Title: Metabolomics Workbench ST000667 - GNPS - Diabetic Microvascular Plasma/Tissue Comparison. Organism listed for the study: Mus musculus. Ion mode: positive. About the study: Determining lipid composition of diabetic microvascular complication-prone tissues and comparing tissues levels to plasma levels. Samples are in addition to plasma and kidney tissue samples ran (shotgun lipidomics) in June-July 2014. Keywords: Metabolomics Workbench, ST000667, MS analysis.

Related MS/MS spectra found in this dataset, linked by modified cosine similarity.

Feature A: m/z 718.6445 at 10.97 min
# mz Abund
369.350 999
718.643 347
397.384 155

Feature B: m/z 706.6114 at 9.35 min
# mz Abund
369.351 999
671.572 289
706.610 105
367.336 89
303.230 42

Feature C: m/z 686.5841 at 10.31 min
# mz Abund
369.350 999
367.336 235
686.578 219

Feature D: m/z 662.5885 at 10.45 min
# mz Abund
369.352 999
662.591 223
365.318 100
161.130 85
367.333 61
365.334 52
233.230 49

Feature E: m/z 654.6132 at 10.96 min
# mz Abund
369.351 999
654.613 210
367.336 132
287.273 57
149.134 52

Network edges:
E to B: +51.998, +C3O
C to B: +20.027, +H4O
D to C: +23.996, +C2
C to A: +32.060, +C2H8

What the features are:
E: Fragments are those of a cholesteryl ester. Mass fits CE 17:1, C44H76O2, as [M+NH4]+.
B: Lipid CE 20:4;O (C47H76O3, [M+NH4]+); chains and positions are not fixed.
C: Level 3: CE 20:6 | C47H72O2 | [M+NH4]+.
D: [M+NH4]+ of CE 18:4, C45H72O2 (rule-based lipid annotation).
A: Fragments: 397.384 C29H49+, 369.350 C27H45+. CE 22:4, C49H80O2, [M+NH4]+; cholesteryl ester by its class-specific fragments.
